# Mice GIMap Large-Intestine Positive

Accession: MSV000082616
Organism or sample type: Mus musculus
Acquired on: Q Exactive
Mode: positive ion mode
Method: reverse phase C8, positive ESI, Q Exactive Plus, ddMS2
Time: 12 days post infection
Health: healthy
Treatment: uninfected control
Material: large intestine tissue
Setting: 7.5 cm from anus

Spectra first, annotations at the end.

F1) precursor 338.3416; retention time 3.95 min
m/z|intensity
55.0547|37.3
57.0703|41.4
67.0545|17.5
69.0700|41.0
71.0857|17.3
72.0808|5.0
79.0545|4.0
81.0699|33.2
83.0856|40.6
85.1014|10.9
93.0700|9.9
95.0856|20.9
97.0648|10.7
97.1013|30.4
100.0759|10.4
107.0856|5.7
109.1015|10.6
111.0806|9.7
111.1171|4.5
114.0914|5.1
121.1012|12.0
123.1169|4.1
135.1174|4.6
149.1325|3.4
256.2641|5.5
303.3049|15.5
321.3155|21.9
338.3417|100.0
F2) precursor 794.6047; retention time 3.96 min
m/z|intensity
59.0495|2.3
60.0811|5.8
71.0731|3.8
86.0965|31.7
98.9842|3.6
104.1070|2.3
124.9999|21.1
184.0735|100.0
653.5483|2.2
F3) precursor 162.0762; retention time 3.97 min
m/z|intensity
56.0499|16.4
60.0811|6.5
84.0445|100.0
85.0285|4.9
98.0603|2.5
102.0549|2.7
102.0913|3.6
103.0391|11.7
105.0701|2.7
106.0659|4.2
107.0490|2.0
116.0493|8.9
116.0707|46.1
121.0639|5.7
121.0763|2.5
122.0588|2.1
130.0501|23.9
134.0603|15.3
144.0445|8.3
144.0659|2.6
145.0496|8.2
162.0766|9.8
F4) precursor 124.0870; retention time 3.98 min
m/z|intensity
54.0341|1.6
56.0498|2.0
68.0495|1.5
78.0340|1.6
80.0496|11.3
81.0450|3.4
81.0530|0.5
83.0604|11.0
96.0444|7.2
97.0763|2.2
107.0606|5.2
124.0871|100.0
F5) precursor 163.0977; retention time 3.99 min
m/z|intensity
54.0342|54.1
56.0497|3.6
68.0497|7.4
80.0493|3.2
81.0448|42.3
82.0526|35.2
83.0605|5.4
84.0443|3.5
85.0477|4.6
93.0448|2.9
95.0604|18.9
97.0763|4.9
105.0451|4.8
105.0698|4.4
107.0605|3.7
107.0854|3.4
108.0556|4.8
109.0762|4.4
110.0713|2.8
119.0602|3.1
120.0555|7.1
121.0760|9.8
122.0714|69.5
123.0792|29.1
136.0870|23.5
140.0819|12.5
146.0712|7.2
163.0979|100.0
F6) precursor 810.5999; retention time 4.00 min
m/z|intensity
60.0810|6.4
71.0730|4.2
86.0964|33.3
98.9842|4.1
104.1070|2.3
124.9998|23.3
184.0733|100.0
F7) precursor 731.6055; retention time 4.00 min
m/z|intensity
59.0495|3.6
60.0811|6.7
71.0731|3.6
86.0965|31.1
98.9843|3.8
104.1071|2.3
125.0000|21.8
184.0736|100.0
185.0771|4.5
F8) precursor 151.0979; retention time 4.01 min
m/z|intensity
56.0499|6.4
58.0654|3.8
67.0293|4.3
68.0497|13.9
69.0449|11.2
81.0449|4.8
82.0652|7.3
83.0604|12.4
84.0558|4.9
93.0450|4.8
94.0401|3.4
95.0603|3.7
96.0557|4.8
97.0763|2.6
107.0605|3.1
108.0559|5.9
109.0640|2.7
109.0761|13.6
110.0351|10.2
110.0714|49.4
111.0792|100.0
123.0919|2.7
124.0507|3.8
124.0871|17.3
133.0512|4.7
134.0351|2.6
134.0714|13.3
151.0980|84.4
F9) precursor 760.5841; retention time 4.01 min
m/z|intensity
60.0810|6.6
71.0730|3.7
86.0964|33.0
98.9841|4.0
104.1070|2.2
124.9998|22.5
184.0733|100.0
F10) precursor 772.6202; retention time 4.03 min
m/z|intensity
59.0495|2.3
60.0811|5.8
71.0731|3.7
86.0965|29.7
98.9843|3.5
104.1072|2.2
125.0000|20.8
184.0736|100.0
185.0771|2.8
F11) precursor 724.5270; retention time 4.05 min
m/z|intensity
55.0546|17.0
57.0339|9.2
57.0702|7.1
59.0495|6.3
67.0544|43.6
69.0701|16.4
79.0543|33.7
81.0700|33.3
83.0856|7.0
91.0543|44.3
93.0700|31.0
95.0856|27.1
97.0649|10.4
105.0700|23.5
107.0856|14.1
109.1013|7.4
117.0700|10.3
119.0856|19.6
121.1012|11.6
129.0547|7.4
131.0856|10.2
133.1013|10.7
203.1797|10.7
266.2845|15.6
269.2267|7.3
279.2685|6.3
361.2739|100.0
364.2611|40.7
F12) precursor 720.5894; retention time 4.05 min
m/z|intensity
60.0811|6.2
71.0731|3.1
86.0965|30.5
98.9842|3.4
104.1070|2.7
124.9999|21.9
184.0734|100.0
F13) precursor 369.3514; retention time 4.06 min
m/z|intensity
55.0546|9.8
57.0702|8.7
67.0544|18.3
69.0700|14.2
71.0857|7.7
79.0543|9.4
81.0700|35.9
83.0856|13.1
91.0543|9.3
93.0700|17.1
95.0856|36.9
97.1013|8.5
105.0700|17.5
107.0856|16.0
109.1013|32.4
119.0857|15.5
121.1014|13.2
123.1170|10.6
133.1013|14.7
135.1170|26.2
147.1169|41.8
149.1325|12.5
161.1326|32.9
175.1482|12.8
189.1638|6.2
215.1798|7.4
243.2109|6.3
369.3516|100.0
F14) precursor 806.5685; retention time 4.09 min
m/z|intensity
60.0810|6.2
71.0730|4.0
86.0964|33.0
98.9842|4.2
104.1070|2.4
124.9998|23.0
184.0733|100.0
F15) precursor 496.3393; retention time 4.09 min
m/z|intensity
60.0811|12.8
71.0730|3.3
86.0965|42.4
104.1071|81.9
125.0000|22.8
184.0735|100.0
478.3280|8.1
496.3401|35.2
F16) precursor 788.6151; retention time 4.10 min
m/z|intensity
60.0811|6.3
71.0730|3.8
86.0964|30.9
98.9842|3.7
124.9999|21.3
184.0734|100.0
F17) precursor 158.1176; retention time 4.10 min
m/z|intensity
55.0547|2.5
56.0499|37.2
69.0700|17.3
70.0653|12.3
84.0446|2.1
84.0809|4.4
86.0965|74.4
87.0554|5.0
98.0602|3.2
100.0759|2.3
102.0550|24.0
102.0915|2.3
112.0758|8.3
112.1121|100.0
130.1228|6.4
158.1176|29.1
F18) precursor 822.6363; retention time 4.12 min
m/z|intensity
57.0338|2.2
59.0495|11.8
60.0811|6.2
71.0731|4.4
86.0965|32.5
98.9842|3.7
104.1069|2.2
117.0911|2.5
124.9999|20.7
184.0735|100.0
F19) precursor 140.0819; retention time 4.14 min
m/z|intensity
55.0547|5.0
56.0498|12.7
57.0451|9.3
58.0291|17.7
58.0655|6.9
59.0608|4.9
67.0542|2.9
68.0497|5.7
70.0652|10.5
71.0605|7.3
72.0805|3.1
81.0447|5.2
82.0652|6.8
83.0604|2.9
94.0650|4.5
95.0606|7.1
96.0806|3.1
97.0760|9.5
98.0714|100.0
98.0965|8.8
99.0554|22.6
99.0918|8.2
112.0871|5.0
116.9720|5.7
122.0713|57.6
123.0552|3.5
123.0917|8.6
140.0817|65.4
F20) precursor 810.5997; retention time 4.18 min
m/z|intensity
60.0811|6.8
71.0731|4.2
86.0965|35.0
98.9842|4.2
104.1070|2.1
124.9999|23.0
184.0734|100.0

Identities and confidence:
F1 (338.3416): Lipid FA 22:1 amide (C22H43NO, [M+H]+), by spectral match. Compound class: fatty acid amide.
Peak formulas, by exact mass: 55.0547: C4H7+; 57.0703: C4H9+; 67.0545: C5H7+; 69.0700: C5H9+; 71.0857: C5H11+; 79.0545: C6H7+; 81.0699: C6H9+; 83.0856: C6H11+; 85.1014: C6H13+; 93.0700: C7H9+; 95.0856: C7H11+; 97.0648: C6H9O+; 97.1013: C7H13+; 100.0759: C5H10NO+; 107.0856: C8H11+; 109.1015: C8H13+; 111.0806: C7H11O+; 111.1171: C8H15+; 114.0914: C6H12NO+; 121.1012: C9H13+; 123.1169: C9H15+; 135.1174: C10H15+; 149.1325: C11H17+; 303.3049: C22H39+; 321.3155: C22H41O+; 338.3417: C22H44NO+ (precursor)
F2 (794.6047): The ion is C44H86NNaO7P+. Likely class: Glycerophospholipids. This ion alone may not settle the call. (p = 0.96).
Peak formulas, by exact mass: 60.0811: C3H10N+; 86.0965: C5H12N+
F3 (162.0762): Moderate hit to Glutamic acid gamma methyl ester, COC(=O)CCC(N)C(=O)O; C6H11NO4 as [M+H]+. The formula is firmer than the structure.
Peak formulas, by exact mass: 56.0499: C3H6N+; 84.0445: C4H6NO+; 85.0285: C4H5O2+; 98.0603: C5H8NO+; 102.0549: C4H8NO2+; 103.0391: C4H7O3+; 116.0707: C5H10NO2+; 130.0501: C5H8NO3+; 144.0659: C6H10NO3+; 145.0496: C6H9O4+; 162.0766: C6H12NO4+ (precursor)
F4 (124.0870): The ion is C6H10N3+. (p = 1.00).
Peak formulas, by exact mass: 54.0341: C3H4N+; 56.0498: C3H6N+; 68.0495: C4H6N+; 78.0340: C5H4N+; 80.0496: C5H6N+; 81.0450: C4H5N2+; 83.0604: C4H7N2+; 97.0763: C5H9N2+; 107.0606: C6H7N2+; 124.0871: C6H10N3+ (precursor)
F5 (163.0977): The ion is C8H11N4+.
Peak formulas, by exact mass: 54.0342: C3H4N+; 56.0497: C3H6N+; 68.0497: C4H6N+; 80.0493: C5H6N+; 81.0448: C4H5N2+; 83.0605: C4H7N2+; 93.0448: C5H5N2+; 95.0604: C5H7N2+; 97.0763: C5H9N2+; 105.0451: C6H5N2+; 107.0605: C6H7N2+; 108.0556: C5H6N3+; 109.0762: C6H9N2+; 119.0602: C7H7N2+; 120.0555: C6H6N3+; 121.0760: C7H9N2+; 122.0714: C6H8N3+; 123.0792: C6H9N3+•; 136.0870: C7H10N3+; 146.0712: C8H8N3+; 163.0979: C8H11N4+ (precursor)
F6 (810.5999): PC 38:4, C46H84NO8P, [M+H]+; phosphatidylcholine by its class-specific fragments. Sum composition; the individual chains are not resolved.
Peak formulas, by exact mass: 60.0810: C3H10N+; 86.0964: C5H12N+; 98.9842: H4O4P+; 124.9998: C2H6O4P+; 184.0733: C5H15NO4P+
F7 (731.6055): Lipid: SM 36:1;O2 (C41H83N2O6P, [M+H]+).
Peak formulas, by exact mass: 60.0811: C3H10N+; 86.0965: C5H12N+; 125.0000: C2H6O4P+; 184.0736: C5H15NO4P+
F8 (151.0979): The ion is C7H11N4+. (p = 0.99).
Peak formulas, by exact mass: 56.0499: C3H6N+; 67.0293: C3H3N2+; 68.0497: C4H6N+; 69.0449: C3H5N2+; 81.0449: C4H5N2+; 82.0652: C5H8N+; 83.0604: C4H7N2+; 84.0558: C3H6N3+; 93.0450: C5H5N2+; 96.0557: C4H6N3+; 108.0559: C5H6N3+; 109.0761: C6H9N2+; 110.0714: C5H8N3+; 124.0871: C6H10N3+; 134.0714: C7H8N3+; 151.0980: C7H11N4+ (precursor)
F9 (760.5841): Lipid: PC 34:1 (C42H82NO8P, [M+H]+). Sum composition; the individual chains are not resolved.
Peak formulas, by exact mass: 60.0810: C3H10N+; 86.0964: C5H12N+; 98.9841: H4O4P+; 124.9998: C2H6O4P+; 184.0733: C5H15NO4P+
F10 (772.6202): [M+H]+ of PC O-36:2, C44H86NO7P (rule-based lipid annotation). Sum composition; the individual chains are not resolved.
Peak formulas, by exact mass: 60.0811: C3H10N+; 86.0965: C5H12N+; 125.0000: C2H6O4P+; 184.0736: C5H15NO4P+
F11 (724.5270): The ion is C41H75NO7P+. Likely class: Glycerophospholipids. (p = 1.00).
Peak formulas, by exact mass: 55.0546: C4H7+; 57.0339: C3H5O+; 57.0702: C4H9+; 59.0495: C3H7O+; 67.0544: C5H7+; 69.0701: C5H9+; 79.0543: C6H7+; 81.0700: C6H9+; 83.0856: C6H11+; 91.0543: C7H7+; 93.0700: C7H9+; 95.0856: C7H11+; 97.0649: C6H9O+; 105.0700: C8H9+; 107.0856: C8H11+; 109.1013: C8H13+; 117.0700: C9H9+; 119.0856: C9H11+; 121.1012: C9H13+; 129.0547: C6H9O3+; 131.0856: C10H11+; 133.1013: C10H13+; 203.1797: C15H23+; 266.2845: C18H36N+; 269.2267: C20H29+; 279.2685: C19H35O+; 361.2739: C23H37O3+; 364.2611: C18H39NO4P+
F12 (720.5894): Level 3: PC O-32:0 | C40H82NO7P | [M+H]+. Only the total of carbons and double bonds is known.
Peak formulas, by exact mass: 60.0811: C3H10N+; 86.0965: C5H12N+; 124.9999: C2H6O4P+; 184.0734: C5H15NO4P+
F13 (369.3514): The ion is C27H45+. Likely class: Steroids and steroid derivatives. (p = 1.00).
Peak formulas, by exact mass: 55.0546: C4H7+; 57.0702: C4H9+; 67.0544: C5H7+; 69.0700: C5H9+; 71.0857: C5H11+; 79.0543: C6H7+; 81.0700: C6H9+; 83.0856: C6H11+; 91.0543: C7H7+; 93.0700: C7H9+; 95.0856: C7H11+; 97.1013: C7H13+; 105.0700: C8H9+; 107.0856: C8H11+; 109.1013: C8H13+; 119.0857: C9H11+; 121.1014: C9H13+; 123.1170: C9H15+; 133.1013: C10H13+; 135.1170: C10H15+; 147.1169: C11H15+; 149.1325: C11H17+; 161.1326: C12H17+; 175.1482: C13H19+; 189.1638: C14H21+; 215.1798: C16H23+; 243.2109: C18H27+; 369.3516: C27H45+ (precursor)
F14 (806.5685): Level 3: PC 38:6 | C46H80NO8P | [M+H]+.
Peak formulas, by exact mass: 60.0810: C3H10N+; 86.0964: C5H12N+; 98.9842: H4O4P+; 124.9998: C2H6O4P+; 184.0733: C5H15NO4P+
F15 (496.3393): Level 3: LPC 16:0 | C24H50NO7P | [M+H]+. Branching and the place of the chain on the backbone are not determined.
Peak formulas, by exact mass: 60.0811: C3H10N+; 86.0965: C5H12N+; 104.1071: C5H14NO+; 125.0000: C2H6O4P+; 184.0735: C5H15NO4P+; 478.3280: C24H49NO6P+; 496.3401: C24H51NO7P+ (precursor)
F16 (788.6151): phosphatidylcholine; PC 36:1; C44H86NO8P; [M+H]+.
Peak formulas, by exact mass: 60.0811: C3H10N+; 86.0964: C5H12N+; 124.9999: C2H6O4P+; 184.0734: C5H15NO4P+
F17 (158.1176): C8H16NO2+; most likely C8H15NO2 as [M+H]+. No structure assigned. Likely class: Carboxylic acids and derivatives.
Chance of each structure for C8H15NO2 [M+H]+: 2-(ethenylamino)-4-methylpentanoic acid, C=CNC(CC(C)C)C(=O)O: 0.13; 2-methyl-4-(2-methylpropyl)-1,3-oxazolidin-5-one, CC(C)CC1NC(C)OC1=O: 0.04; other: 0.83
Peak formulas, by exact mass: 56.0499: C3H6N+; 69.0700: C5H9+; 70.0653: C4H8N+; 84.0809: C5H10N+; 86.0965: C5H12N+; 102.0550: C4H8NO2+; 112.0758: C6H10NO+; 112.1121: C7H14N+; 130.1228: C7H16NO+; 158.1176: C8H16NO2+ (precursor)
F18 (822.6363): ether phosphatidylcholine; PC O-40:5; C48H88NO7P; [M+H]+. Only the total of carbons and double bonds is known.
Peak formulas, by exact mass: 59.0495: C3H7O+; 60.0811: C3H10N+; 86.0965: C5H12N+; 124.9999: C2H6O4P+; 184.0735: C5H15NO4P+
F19 (140.0819): The ion is C6H10N3O+. (p = 0.99).
Peak formulas, by exact mass: 55.0547: C4H7+; 56.0498: C3H6N+; 57.0451: C2H5N2+; 58.0291: C2H4NO+; 58.0655: C3H8N+; 59.0608: C2H7N2+; 68.0497: C4H6N+; 70.0652: C4H8N+; 71.0605: C3H7N2+; 81.0447: C4H5N2+; 82.0652: C5H8N+; 95.0606: C5H7N2+; 97.0760: C5H9N2+; 98.0714: C4H8N3+; 99.0554: C4H7N2O+; 112.0871: C5H10N3+; 122.0713: C6H8N3+; 140.0817: C6H10N3O+ (precursor)
F20 (810.5997): Fragments are those of a phosphatidylcholine. Mass fits PC 38:4, C46H84NO8P, as [M+H]+. Only the total of carbons and double bonds is known.
Peak formulas, by exact mass: 60.0811: C3H10N+; 86.0965: C5H12N+; 98.9842: H4O4P+; 124.9999: C2H6O4P+; 184.0734: C5H15NO4P+
